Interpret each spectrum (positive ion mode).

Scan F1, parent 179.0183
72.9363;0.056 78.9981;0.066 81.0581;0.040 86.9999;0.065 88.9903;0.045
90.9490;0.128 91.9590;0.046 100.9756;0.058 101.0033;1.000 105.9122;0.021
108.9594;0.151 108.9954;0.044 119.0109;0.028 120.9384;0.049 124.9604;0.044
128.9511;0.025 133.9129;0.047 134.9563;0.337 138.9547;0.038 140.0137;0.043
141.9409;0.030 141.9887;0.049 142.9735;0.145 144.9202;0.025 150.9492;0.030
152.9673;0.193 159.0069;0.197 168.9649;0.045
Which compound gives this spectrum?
Ion formula C4H12NaO2S2+; adduct and structure open. Another ion of the same compound would help confirm this. RT 8.4 min.

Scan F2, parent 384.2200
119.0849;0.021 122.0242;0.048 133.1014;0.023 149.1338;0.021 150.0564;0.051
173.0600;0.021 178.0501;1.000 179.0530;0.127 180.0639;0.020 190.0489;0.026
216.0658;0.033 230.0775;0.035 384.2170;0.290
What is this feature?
C23H30NO4+; most likely C23H29NO4 as [M+H]+. No structure assigned. Likely class: Isoindoles and derivatives. RT 3.1 min.
Candidates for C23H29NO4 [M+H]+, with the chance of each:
  Chartarlactam E, CC1CCC2C(C)(C)C(=O)CCC2(C)C12Cc1c(O)cc3c(c1O2)CNC3=O (0.13)
  CC1CCC2C(C)(C)C(=O)CCC23Oc2c(cc(O)c4c2CNC4=O)CC13C (0.08)
  CC1CCC2C(C)(C)C3OC3CC23Oc2c(c(O)cc4c2CNC4=O)CC13C (0.06)
  something else (0.73)

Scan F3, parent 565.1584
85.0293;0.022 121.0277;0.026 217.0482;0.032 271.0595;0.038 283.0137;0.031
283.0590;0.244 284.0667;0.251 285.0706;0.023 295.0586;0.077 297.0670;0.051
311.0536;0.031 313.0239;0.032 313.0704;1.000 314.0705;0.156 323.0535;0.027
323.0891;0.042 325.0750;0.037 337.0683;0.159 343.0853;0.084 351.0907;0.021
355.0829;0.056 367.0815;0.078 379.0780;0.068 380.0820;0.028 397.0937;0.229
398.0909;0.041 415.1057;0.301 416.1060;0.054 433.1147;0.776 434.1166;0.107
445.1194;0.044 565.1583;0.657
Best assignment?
C26H29O14+; most likely C26H28O14 as [M+H]+. No structure assigned. RT 2.2 min.
Candidates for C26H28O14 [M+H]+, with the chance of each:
  O=c1cc(-c2ccc(O)cc2)oc2c(C3OC(CO)C(O)C(O)C3OC3OCC(O)C(O)C3O)c(O)cc(O)c12 (0.34)
  Isovitexin 2''-O-arabinoside, O=c1cc(-c2ccc(O)cc2)oc2cc(O)c(C3OC(CO)C(O)C(O)C3OC3OCC(O)C(O)C3O)c(O)c12 (0.13)
  something else (0.53)

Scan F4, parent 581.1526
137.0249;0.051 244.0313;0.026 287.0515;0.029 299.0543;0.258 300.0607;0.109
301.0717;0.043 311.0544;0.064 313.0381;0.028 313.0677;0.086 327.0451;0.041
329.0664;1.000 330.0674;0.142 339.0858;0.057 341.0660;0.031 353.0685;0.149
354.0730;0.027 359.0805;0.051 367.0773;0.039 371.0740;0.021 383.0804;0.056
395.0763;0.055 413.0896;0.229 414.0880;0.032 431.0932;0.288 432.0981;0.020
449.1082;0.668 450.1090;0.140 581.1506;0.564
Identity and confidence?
Ion formula C26H29O15+; adduct and structure open. Likely class: Flavonoids. RT 2.2 min.

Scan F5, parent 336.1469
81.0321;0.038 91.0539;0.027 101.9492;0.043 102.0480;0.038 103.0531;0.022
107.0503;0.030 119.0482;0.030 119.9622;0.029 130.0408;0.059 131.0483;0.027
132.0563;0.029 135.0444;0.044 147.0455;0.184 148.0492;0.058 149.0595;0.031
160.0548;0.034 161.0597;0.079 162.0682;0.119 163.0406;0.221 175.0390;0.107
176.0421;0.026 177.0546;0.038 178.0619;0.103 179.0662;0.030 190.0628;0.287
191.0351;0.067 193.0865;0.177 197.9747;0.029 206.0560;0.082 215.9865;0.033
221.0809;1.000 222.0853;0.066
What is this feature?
Ion formula C17H22NO6+; adduct and structure open. Likely class: Cinnamic acids and derivatives. RT 2.5 min.

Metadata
MS platform: Maxis II HD Bruker q-TOF
Run type: standard
Project: NIH NPAC ACONN Natural Products 2179 Standards analyzed by untargeted LC-MS/MS in positive ion mode part 2
